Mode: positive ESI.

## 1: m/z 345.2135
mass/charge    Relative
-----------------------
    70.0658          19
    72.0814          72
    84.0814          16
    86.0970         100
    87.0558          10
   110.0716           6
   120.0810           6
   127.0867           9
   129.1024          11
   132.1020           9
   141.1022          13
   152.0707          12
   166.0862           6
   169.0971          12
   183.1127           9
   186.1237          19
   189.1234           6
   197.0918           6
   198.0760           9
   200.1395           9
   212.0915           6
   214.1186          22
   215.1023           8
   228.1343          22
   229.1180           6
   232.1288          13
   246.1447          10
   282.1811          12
Ion C15H29N4O5+, likely [M+H]+ of C15H28N4O5; structure open. Retention time: 462 s.
Peak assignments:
- 70.0658 C4H8N+
- 72.0814 C4H10N+
- 84.0814 C5H10N+
- 86.0970 C5H12N+
- 87.0558 C3H7N2O+
- 110.0716 C5H8N3+
- 120.0810 C8H10N+
- 127.0867 C6H11N2O+
- 129.1024 C6H13N2O+
- 132.1020 C6H14NO2+
- 141.1022 C7H13N2O+
- 152.0707 C8H10NO2+
- 166.0862 C9H12NO2+
- 169.0971 C8H13N2O2+
- 183.1127 C9H15N2O2+
- 186.1237 C8H16N3O2+
- 189.1234 C8H17N2O3+
- 197.0918 C9H13N2O3+
- 198.0760 C9H12NO4+
- 200.1395 C9H18N3O2+
- 212.0915 C10H14NO4+
- 214.1186 C9H16N3O3+
- 215.1023 C9H15N2O4+
- 228.1343 C10H18N3O3+
- 229.1180 C10H17N2O4+
- 232.1288 C9H18N3O4+
- 246.1447 C10H20N3O4+ (C5H9NO lost)
- 282.1811 C14H24N3O3+ (CH5NO2 lost)
Ranked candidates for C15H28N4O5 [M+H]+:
- Val-Asn-Ile, CCC(C)C(NC(=O)C(CC(N)=O)NC(=O)C(N)C(C)C)C(=O)O 17%
- Val-Asn-Leu, CC(C)CC(NC(=O)C(CC(N)=O)NC(=O)C(N)C(C)C)C(=O)O 14%
- none of these 69%

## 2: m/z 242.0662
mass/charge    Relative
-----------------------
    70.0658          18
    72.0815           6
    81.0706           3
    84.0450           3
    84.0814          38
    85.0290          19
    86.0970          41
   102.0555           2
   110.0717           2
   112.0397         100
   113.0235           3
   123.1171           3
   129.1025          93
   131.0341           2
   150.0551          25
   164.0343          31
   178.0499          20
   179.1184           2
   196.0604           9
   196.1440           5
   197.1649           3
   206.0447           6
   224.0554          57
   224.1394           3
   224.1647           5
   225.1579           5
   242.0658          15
The ion is C10H12NO6+. Retention time: 462 s.
Peak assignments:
- 70.0658 C4H8N+
- 85.0290 C4H5O2+
- 112.0397 C5H6NO2+
- 150.0551 C8H8NO2+ (C2H4O4 lost)
- 164.0343 C8H6NO3+ (C2H6O3 lost)
- 178.0499 C9H8NO3+ (CH2O2 + H2O lost)
- 196.0604 C9H10NO4+ (CH2O2 lost)
- 206.0447 C10H8NO4+ (2 H2O lost)
- 224.0554 C10H10NO5+ (H2O lost)
- 242.0658 precursor

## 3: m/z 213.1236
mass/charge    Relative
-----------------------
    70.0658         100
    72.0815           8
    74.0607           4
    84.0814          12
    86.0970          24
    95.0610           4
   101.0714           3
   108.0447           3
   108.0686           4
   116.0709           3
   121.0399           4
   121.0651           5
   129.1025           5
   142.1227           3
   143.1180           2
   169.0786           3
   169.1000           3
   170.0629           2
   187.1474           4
Ion C10H17N2O3+, likely [M+H]+ of C10H16N2O3; structure open. Likely class: Carboxylic acids and derivatives. Retention time: 464 s.
Peak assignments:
- 70.0658 C4H8N+
- 72.0815 C4H10N+
- 84.0814 C5H10N+
- 86.0970 C5H12N+
- 121.0651 C8H9O+ (C2H8N2O2 lost)
- 129.1025 C6H13N2O+ (C4H4O2 lost)
Ranked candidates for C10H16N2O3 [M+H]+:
- Pro-Pro, O=C(O)C1CCCN1C(=O)C1CCCN1 34%
- none of these 66%

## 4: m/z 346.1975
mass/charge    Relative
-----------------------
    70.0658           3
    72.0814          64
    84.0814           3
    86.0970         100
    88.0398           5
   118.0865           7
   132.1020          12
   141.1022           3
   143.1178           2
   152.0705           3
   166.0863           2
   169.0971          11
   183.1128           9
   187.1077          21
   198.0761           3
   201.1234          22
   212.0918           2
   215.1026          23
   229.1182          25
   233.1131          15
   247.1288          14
Ion C15H28N3O6+, likely [M+H]+ of C15H27N3O6; structure open. Likely class: Polypeptides. Retention time: 466 s.
Peak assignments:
- 72.0814 C4H10N+
- 86.0970 C5H12N+
- 88.0398 C3H6NO2+
- 118.0865 C5H12NO2+
- 132.1020 C6H14NO2+
- 169.0971 C8H13N2O2+
- 183.1128 C9H15N2O2+
- 187.1077 C8H15N2O3+
- 201.1234 C9H17N2O3+
- 215.1026 C9H15N2O4+
- 229.1182 C10H17N2O4+
- 233.1131 C9H17N2O5+
- 247.1288 C10H19N2O5+ (C5H9NO lost)
Ranked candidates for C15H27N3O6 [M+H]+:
- Ile-Asp-Val, CCC(C)C(N)C(=O)NC(CC(=O)O)C(=O)NC(C(=O)O)C(C)C 48%
- Leu-Asp-Val, CC(C)CC(N)C(=O)NC(CC(=O)O)C(=O)NC(C(=O)O)C(C)C 17%
- none of these 35%

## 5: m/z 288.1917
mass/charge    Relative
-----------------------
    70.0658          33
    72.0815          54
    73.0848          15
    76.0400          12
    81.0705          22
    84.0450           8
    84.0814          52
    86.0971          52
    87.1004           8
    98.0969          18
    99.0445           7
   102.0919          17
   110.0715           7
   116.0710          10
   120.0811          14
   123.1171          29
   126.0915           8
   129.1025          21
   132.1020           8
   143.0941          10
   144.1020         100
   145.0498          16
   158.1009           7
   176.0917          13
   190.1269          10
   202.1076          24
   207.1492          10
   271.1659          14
Ion formula probably C13H26N3O4+. Retention time: 467 s.
Peak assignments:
- 70.0658 C4H8N+
- 72.0815 C4H10N+
- 76.0400 C2H6NO2+
- 81.0705 C6H9+
- 84.0450 C4H6NO+
- 84.0814 C5H10N+
- 86.0971 C5H12N+
- 98.0969 C6H12N+
- 99.0445 C5H7O2+
- 102.0919 C5H12NO+
- 110.0715 C5H8N3+
- 116.0710 C5H10NO2+
- 120.0811 C8H10N+
- 123.1171 C9H15+
- 126.0915 C7H12NO+
- 129.1025 C6H13N2O+
- 132.1020 C6H14NO2+
- 144.1020 C7H14NO2+
- 145.0498 C6H9O4+
- 176.0917 C7H14NO4+
- 202.1076 C9H16NO4+ (C4H10N2 lost)
- 207.1492 C12H19N2O+ (CH7NO3 lost)
- 271.1659 C13H23N2O4+ (NH3 lost)
Ranked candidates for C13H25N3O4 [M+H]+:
- Val-Gly-Ile, CCC(C)C(NC(=O)CNC(=O)C(N)C(C)C)C(=O)O 5%
- Gly-Ile-Val, CCC(C)C(NC(=O)CN)C(=O)NC(C(=O)O)C(C)C 5%
- Val-Gly-Leu, CC(C)CC(NC(=O)CNC(=O)C(N)C(C)C)C(=O)O 4%
- none of these 86%

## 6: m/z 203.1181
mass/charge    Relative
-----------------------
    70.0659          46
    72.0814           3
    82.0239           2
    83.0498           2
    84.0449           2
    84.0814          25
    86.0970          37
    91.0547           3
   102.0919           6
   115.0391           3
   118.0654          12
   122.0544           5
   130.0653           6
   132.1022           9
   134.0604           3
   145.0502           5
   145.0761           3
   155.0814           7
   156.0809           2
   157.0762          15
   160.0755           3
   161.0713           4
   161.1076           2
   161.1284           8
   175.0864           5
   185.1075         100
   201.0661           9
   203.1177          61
The ion is C12H15N2O+. Retention time: 468 s.
Peak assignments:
- 70.0659 C4H8N+
- 84.0814 C5H10N+
- 118.0654 C8H8N+ (C4H7NO lost)
- 130.0653 C9H8N+ (C3H7NO lost)
- 157.0762 C10H9N2+ (C2H6O lost)
- 161.0713 C9H9N2O+ (C3H6 lost)
- 175.0864 C10H11N2O+ (C2H4 lost)
- 185.1075 C12H13N2+ (H2O lost)
- 203.1177 precursor

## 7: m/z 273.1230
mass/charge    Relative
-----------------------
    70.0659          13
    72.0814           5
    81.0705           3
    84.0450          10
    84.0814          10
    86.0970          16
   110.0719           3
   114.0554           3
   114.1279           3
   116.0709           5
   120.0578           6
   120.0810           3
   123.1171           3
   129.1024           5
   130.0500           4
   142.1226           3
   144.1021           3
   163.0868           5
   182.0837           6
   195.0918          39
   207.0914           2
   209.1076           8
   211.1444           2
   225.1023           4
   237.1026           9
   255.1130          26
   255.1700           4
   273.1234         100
Ion C15H17N2O3+, likely [M+H]+ of C15H16N2O3; structure open. Likely class: Harmala alkaloids. Retention time: 471 s.
Peak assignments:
- 70.0659 C4H8N+
- 72.0814 C4H10N+
- 81.0705 C6H9+
- 84.0450 C4H6NO+
- 84.0814 C5H10N+
- 86.0970 C5H12N+
- 114.0554 C5H8NO2+
- 116.0709 C5H10NO2+
- 120.0578 C8H8O+•
- 120.0810 C8H10N+
- 130.0500 C5H8NO3+
- 163.0868 C9H11N2O+
- 182.0837 C12H10N2+•
- 195.0918 C13H11N2+ (C2H6O3 lost)
- 207.0914 C14H11N2+ (CH6O3 lost)
- 209.1076 C14H13N2+ (CH2O2 + H2O lost)
- 225.1023 C14H13N2O+ (CH4O2 lost)
- 237.1026 C15H13N2O+ (2 H2O lost)
- 255.1130 C15H15N2O2+ (H2O lost)
- 273.1234 precursor
Ranked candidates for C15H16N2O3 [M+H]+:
- 4-(9H-Pyrido[3,4-b]indol-1-yl)-1,2,4-butanetriol, OCC(O)CC(O)c1nccc2c1[nH]c1ccccc12 8%
- OCC(O)C(O)Cc1nccc2c1[nH]c1ccccc12 (in silico) 3%
- none of these 89%

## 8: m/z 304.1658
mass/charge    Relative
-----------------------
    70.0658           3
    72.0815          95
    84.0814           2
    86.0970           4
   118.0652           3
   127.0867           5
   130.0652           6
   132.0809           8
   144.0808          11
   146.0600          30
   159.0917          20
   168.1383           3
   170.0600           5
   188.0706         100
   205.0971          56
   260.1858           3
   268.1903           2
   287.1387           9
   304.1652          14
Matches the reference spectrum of Val-trp. Formula C16H21N3O3, ion [M+H]+, structure CC(C)C(N)C(=O)NC(Cc1c[nH]c2ccccc12)C(=O)O. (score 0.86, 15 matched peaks). Retention time: 473 s.
Peak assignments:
- 70.0658 C4H8N+
- 72.0815 C4H10N+ valine immonium
- 84.0814 C5H10N+
- 86.0970 C5H12N+
- 127.0867 C6H11N2O+
- 130.0652 C9H8N+ indolylmethyl (quinolinium)
- 132.0809 C9H10N+ (*Cc1c[nH]c2ccccc12)
- 144.0808 C10H10N+
- 146.0600 C9H8NO+
- 159.0917 C10H11N2+ tryptophan immonium
- 170.0600 C11H8NO+
- 188.0706 C11H10NO2+ (*C(Cc1c[nH]c2ccccc12)C(=O)O)
- 205.0971 C11H13N2O2+ (*NC(Cc1c[nH]c2ccccc12)C(=O)O)
- 287.1387 C16H19N2O3+ (NH3 lost)
- 304.1652 precursor

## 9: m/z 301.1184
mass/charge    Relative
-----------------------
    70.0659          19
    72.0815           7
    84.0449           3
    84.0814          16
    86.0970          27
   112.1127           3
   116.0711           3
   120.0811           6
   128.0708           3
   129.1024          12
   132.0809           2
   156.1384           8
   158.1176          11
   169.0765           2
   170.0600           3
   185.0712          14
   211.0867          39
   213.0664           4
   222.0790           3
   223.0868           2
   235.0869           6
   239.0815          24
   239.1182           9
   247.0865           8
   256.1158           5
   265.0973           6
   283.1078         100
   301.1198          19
Ion C16H17N2O4+, likely [M+H]+ of C16H16N2O4; structure open. Likely class: Harmala alkaloids. Retention time: 473 s.
Peak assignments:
- 70.0659 C4H8N+
- 72.0815 C4H10N+
- 84.0814 C5H10N+
- 120.0811 C8H10N+
- 185.0712 C11H9N2O+
- 211.0867 C13H11N2O+ (C3H6O3 lost)
- 235.0869 C15H11N2O+ (CH6O3 lost)
- 239.0815 C14H11N2O2+ (C2H6O2 lost)
- 239.1182 C15H15N2O+ (CH2O3 lost)
- 247.0865 C16H11N2O+ (3 H2O lost)
- 265.0973 C16H13N2O2+ (2 H2O lost)
- 283.1078 C16H15N2O3+ (H2O lost)
- 301.1198 precursor
Ranked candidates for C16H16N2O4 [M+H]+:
- 3,4,5-trihydroxy-1-(9H-pyrido[3,4-b]indol-1-yl)pentan-1-one, O=C(CC(O)C(O)CO)c1nccc2c1[nH]c1ccccc12 53%
- 3,4,5-trihydroxy-2-(9H-pyrido[3,4-b]indol-1-yl)pentanal, O=CC(c1nccc2c1[nH]c1ccccc12)C(O)C(O)CO 5%
- none of these 42%

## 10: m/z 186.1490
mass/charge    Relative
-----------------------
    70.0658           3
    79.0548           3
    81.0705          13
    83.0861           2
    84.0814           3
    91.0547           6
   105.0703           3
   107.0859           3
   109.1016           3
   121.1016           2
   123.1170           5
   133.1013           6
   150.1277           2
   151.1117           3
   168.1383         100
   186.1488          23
Ion C10H20NO2+, likely [M+H]+ of C10H19NO2; structure open. Retention time: 475 s.
Peak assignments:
- 81.0705 C6H9+
- 91.0547 C7H7+ (C3H13NO2 lost)
- 123.1170 C9H15+ (CH5NO2 lost)
- 133.1013 C10H13+ (2 H2O + NH3 lost)
- 168.1383 C10H18NO+ (H2O lost)
- 186.1488 precursor
Ranked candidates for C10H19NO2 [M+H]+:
- Atagabalin, CC1CC(CN)(CC(=O)O)CC1C 23%
- 10-aminodec-4-enoic acid, NCCCCCC=CCCC(=O)O 6%
- 2-[1-(aminomethyl)cycloheptyl]acetic acid, NCC1(CC(=O)O)CCCCCC1 4%
- none of these 67%

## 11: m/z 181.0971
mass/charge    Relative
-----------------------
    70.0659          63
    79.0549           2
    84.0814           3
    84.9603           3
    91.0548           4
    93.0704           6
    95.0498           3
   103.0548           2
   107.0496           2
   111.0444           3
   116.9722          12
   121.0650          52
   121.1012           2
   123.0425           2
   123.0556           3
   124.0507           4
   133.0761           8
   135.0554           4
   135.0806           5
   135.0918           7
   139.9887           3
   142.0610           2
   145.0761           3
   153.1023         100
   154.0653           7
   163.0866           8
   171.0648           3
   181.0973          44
The ion is C9H13N2O2+. Retention time: 476 s.
Peak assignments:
- 70.0659 C4H8N+
- 93.0704 C7H9+ (C2H4N2O2 lost)
- 121.0650 C8H9O+ (CH4N2O lost)
- 133.0761 C8H9N2+ (CH4O2 lost)
- 135.0918 C8H11N2+ (CH2O2 lost)
- 153.1023 C8H13N2O+ (CO lost)
- 163.0866 C9H11N2O+ (H2O lost)
- 181.0973 precursor

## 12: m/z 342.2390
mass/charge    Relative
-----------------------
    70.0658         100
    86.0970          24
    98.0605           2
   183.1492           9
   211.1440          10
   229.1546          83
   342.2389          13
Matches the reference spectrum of diprotin A. Formula C17H31N3O4, ion [M+H]+, structure CCC(C)C(N)C(=O)N1CCCC1C(=O)NC(C(=O)O)C(C)CC. A positional isomer or stereoisomer could give the same spectrum. Class: Carboxylic acids and derivatives. Retention time: 479 s.
Peak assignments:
- 70.0658 C4H8N+
- 86.0970 C5H12N+
- 98.0605 C5H8NO+
- 183.1492 C10H19N2O+
- 211.1440 C11H19N2O2+
- 229.1546 C11H21N2O3+
- 342.2389 precursor

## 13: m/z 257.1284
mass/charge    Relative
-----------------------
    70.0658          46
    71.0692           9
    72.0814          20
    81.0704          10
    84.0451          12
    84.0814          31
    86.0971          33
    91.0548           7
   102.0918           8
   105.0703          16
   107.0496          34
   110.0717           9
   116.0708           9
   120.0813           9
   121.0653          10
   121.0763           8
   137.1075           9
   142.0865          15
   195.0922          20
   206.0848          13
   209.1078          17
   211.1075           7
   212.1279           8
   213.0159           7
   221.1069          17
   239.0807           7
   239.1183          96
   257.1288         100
The ion is C15H17N2O2+. Retention time: 481 s.
Peak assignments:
- 70.0658 C4H8N+
- 72.0814 C4H10N+
- 81.0704 C6H9+
- 84.0451 C4H6NO+
- 84.0814 C5H10N+
- 86.0971 C5H12N+
- 91.0548 C7H7+
- 102.0918 C5H12NO+
- 105.0703 C8H9+
- 107.0496 C7H7O+
- 116.0708 C5H10NO2+
- 120.0813 C8H10N+
- 121.0653 C8H9O+
- 121.0763 C7H9N2+
- 137.1075 C8H13N2+
- 142.0865 C7H12NO2+
- 195.0922 C13H11N2+ (C2H6O2 lost)
- 206.0848 C14H10N2+•
- 209.1078 C14H13N2+ (CH4O2 lost)
- 221.1069 C15H13N2+ (2 H2O lost)
- 239.1183 C15H15N2O+ (H2O lost)
- 257.1288 precursor

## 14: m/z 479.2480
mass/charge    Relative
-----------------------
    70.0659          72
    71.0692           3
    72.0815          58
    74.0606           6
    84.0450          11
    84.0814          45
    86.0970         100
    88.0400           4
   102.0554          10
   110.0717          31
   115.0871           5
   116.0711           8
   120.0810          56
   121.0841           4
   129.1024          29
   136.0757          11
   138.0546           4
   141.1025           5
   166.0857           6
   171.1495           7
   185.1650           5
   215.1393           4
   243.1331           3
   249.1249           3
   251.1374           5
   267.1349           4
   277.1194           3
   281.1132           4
Ion C23H35N4O7+, likely [M+H]+ of C23H34N4O7; structure open. Retention time: 483 s.
Peak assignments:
- 70.0659 C4H8N+
- 72.0815 C4H10N+
- 74.0606 C3H8NO+
- 84.0450 C4H6NO+
- 84.0814 C5H10N+
- 86.0970 C5H12N+
- 88.0400 C3H6NO2+
- 102.0554 C4H8NO2+
- 110.0717 C5H8N3+
- 115.0871 C5H11N2O+
- 116.0711 C5H10NO2+
- 120.0810 C8H10N+
- 129.1024 C6H13N2O+
- 136.0757 C8H10NO+
- 138.0546 C7H8NO2+
- 141.1025 C7H13N2O+
- 166.0857 C9H12NO2+
- 171.1495 C9H19N2O+
- 185.1650 C10H21N2O+
- 267.1349 C13H19N2O4+

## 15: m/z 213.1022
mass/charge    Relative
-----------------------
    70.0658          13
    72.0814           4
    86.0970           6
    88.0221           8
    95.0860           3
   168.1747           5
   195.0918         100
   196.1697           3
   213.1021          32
Ion C13H13N2O+, likely [M+H]+ of C13H12N2O; structure open. Retention time: 484 s.
Peak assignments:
- 70.0658 C4H8N+
- 195.0918 C13H11N2+ (H2O lost)
- 213.1021 precursor
Ranked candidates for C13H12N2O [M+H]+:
- Cordysinin C, CC(O)c1nccc2c1[nH]c1ccccc12 17%
- 2-(9H-beta-Carbolin-1-yl)ethanol, OCCc1nccc2c1[nH]c1ccccc12 5%
- 1-(9H-pyrido[3,4-b]indol-3-yl)ethanol, CC(O)c1cc2c(cn1)[nH]c1ccccc12 3%
- none of these 75%

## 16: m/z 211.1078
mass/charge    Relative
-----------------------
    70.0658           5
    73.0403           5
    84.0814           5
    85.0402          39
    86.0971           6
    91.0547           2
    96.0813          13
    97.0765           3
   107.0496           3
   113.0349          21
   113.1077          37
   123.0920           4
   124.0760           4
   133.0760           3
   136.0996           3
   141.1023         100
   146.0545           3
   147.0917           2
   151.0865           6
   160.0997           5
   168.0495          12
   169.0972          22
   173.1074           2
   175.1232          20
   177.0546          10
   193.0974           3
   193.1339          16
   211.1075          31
The ion is C10H15N2O3+. Retention time: 486 s.
Peak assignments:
- 70.0658 C4H8N+
- 73.0403 C2H5N2O+
- 84.0814 C5H10N+
- 85.0402 C3H5N2O+
- 86.0971 C5H12N+
- 96.0813 C6H10N+
- 113.0349 C4H5N2O2+ (C6H10O lost)
- 113.1077 C6H13N2+ (C4H2O3 lost)
- 124.0760 C7H10NO+ (C3H5NO2 lost)
- 141.1023 C7H13N2O+ (C3H2O2 lost)
- 151.0865 C8H11N2O+ (C2H4O2 lost)
- 169.0972 C8H13N2O2+ (C2H2O lost)
- 211.1075 precursor

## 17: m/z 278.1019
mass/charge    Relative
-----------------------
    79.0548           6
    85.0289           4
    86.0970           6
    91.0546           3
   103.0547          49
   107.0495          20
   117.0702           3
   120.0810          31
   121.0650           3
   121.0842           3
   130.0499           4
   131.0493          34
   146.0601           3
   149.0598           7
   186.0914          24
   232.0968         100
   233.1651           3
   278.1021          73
Ion C14H16NO5+, likely [M+H]+ of C14H15NO5; structure open. Likely class: Carboxylic acids and derivatives. Retention time: 490 s.
Peak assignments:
- 79.0548 C6H7+
- 85.0289 C4H5O2+
- 103.0547 C8H7+
- 107.0495 C7H7O+
- 120.0810 C8H10N+
- 131.0493 C9H7O+
- 149.0598 C9H9O2+
- 186.0914 C12H12NO+ (C2H4O4 lost)
- 232.0968 C13H14NO3+ (CH2O2 lost)
- 278.1021 precursor
Ranked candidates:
- O=C(O)C1CCC(=O)N1C(Cc1ccccc1)C(=O)O as [M+H]+ (in silico) 17%
- 2-[[(1R)-1-carboxy-2-phenylethyl]amino]pentanedioic acid, O=C(O)CCC(NC(Cc1ccccc1)C(=O)O)C(=O)O as [M+H-H2O]+ 7%
- O=C(O)C1CC(=O)N(C(Cc2ccccc2)C(=O)O)C1 as [M+H]+ 5%
- CC(=CC(=O)O)C(=O)NC(Cc1ccccc1)C(=O)O as [M+H]+ 4%
- none of these 67%

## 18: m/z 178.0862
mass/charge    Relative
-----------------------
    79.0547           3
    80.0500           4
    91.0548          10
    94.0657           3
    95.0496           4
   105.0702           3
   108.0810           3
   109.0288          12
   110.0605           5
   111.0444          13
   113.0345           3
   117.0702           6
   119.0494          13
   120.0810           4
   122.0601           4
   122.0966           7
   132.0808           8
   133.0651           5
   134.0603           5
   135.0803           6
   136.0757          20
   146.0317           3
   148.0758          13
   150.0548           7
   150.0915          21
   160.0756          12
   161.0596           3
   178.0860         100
The ion is C10H12NO2+. Retention time: 493 s.
Peak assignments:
- 79.0547 C6H7+ (C4H5NO2 lost)
- 80.0500 C5H6N+ (C5H6O2 lost)
- 91.0548 C7H7+ (C3H5NO2 lost)
- 94.0657 C6H8N+ (C4H4O2 lost)
- 95.0496 C6H7O+ (C4H5NO lost)
- 105.0702 C8H9+ (C2H3NO2 lost)
- 108.0810 C7H10N+ (C3H2O2 lost)
- 109.0288 C6H5O2+ (C4H7N lost)
- 110.0605 C6H8NO+ (C4H4O lost)
- 111.0444 C6H7O2+ (C4H5N lost)
- 117.0702 C9H9+ (CH3NO2 lost)
- 119.0494 C8H7O+ (C2H5NO lost)
- 120.0810 C8H10N+ (C2H2O2 lost)
- 122.0601 C7H8NO+ (C3H4O lost)
- 122.0966 C8H12N+ (C2O2 lost)
- 132.0808 C9H10N+ (CH2O2 lost)
- 133.0651 C9H9O+ (CH3NO lost)
- 134.0603 C8H8NO+ (C2H4O lost)
- 135.0803 C9H11O+ (HNCO lost)
- 136.0757 C8H10NO+ (C2H2O lost)
- 148.0758 C9H10NO+ (CH2O lost)
- 150.0548 C8H8NO2+ (C2H4 lost)
- 150.0915 C9H12NO+ (CO lost)
- 160.0756 C10H10NO+ (H2O lost)
- 161.0596 C10H9O2+ (NH3 lost)
- 178.0860 precursor

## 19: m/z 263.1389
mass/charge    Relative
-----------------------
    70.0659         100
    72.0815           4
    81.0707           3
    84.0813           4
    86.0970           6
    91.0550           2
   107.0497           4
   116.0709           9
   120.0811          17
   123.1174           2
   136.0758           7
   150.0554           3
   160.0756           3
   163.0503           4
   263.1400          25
The ion is C14H19N2O3+. Retention time: 494 s.
Peak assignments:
- 70.0659 C4H8N+
- 72.0815 C4H10N+
- 86.0970 C5H12N+
- 116.0709 C5H10NO2+
- 120.0811 C8H10N+
- 136.0758 C8H10NO+
- 163.0503 C8H7N2O2+
- 263.1400 precursor

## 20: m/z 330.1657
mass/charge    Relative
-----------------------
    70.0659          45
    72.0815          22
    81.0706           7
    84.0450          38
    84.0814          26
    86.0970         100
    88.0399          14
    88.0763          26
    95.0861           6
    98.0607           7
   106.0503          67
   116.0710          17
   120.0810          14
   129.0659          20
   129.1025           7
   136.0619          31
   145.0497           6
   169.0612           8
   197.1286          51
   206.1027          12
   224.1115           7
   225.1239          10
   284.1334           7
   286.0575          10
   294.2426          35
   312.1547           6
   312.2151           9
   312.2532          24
Ion C14H24N3O6+, likely [M+H]+ of C14H23N3O6; structure open. Retention time: 495 s.
Peak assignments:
- 70.0659 C4H8N+
- 72.0815 C4H10N+
- 81.0706 C6H9+
- 84.0450 C4H6NO+
- 84.0814 C5H10N+
- 86.0970 C5H12N+
- 88.0399 C3H6NO2+
- 88.0763 C4H10NO+
- 95.0861 C7H11+
- 98.0607 C5H8NO+
- 106.0503 C3H8NO3+
- 116.0710 C5H10NO2+
- 120.0810 C8H10N+
- 129.0659 C5H9N2O2+
- 129.1025 C6H13N2O+
- 145.0497 C6H9O4+
- 169.0612 C7H9N2O3+
- 197.1286 C10H17N2O2+
- 206.1027 C8H16NO5+
- 225.1239 C11H17N2O3+
- 312.1547 C14H22N3O5+ (H2O lost)

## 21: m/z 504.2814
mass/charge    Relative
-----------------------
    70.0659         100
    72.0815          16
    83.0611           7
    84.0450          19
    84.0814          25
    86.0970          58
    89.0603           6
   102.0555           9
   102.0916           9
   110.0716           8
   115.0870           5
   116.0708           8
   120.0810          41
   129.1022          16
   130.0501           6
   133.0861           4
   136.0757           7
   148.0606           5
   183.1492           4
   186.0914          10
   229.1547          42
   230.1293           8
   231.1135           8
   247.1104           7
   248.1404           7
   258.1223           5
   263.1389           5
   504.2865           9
The ion is C25H38N5O6+. Retention time: 495 s.
Peak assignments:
- 70.0659 C4H8N+
- 72.0815 C4H10N+
- 83.0611 C4H7N2+
- 84.0450 C4H6NO+
- 84.0814 C5H10N+
- 86.0970 C5H12N+
- 102.0555 C4H8NO2+
- 102.0916 C5H12NO+
- 110.0716 C5H8N3+
- 115.0870 C5H11N2O+
- 116.0708 C5H10NO2+
- 120.0810 C8H10N+
- 129.1022 C6H13N2O+
- 130.0501 C5H8NO3+
- 136.0757 C8H10NO+
- 148.0606 C5H10NO4+
- 183.1492 C10H19N2O+
- 186.0914 C12H12NO+
- 229.1547 C11H21N2O3+
- 230.1293 C13H16N3O+
- 231.1135 C13H15N2O2+
- 248.1404 C13H18N3O2+
- 263.1389 C14H19N2O3+
- 504.2865 precursor

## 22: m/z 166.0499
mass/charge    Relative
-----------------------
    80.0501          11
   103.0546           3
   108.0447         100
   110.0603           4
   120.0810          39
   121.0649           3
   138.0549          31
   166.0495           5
Ion C8H8NO3+, likely [M+H]+ of C8H7NO3; structure open. Retention time: 497 s.
Peak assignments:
- 80.0501 C5H6N+ (C3H2O3 lost)
- 108.0447 C6H6NO+ (C2H2O2 lost)
- 110.0603 C6H8NO+ (C2O2 lost)
- 138.0549 C7H8NO2+ (CO lost)
- 166.0495 precursor
Ranked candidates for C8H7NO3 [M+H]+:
- N-(1,3-benzodioxol-5-yl)formamide, O=CNc1ccc2c(c1)OCO2 8%
- 3-oxo-1,4-dihydropyrrolo[2,1-c][1,4]oxazine-6-carbaldehyde, O=Cc1ccc2n1CC(=O)OC2 4%
- 6-amino-1,3-benzodioxole-5-carbaldehyde, Nc1cc2c(cc1C=O)OCO2 4%
- none of these 84%

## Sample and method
Run type: blank
Data set: Streptomyces clavuligerus Lab
Keywords: Specialized metabolites
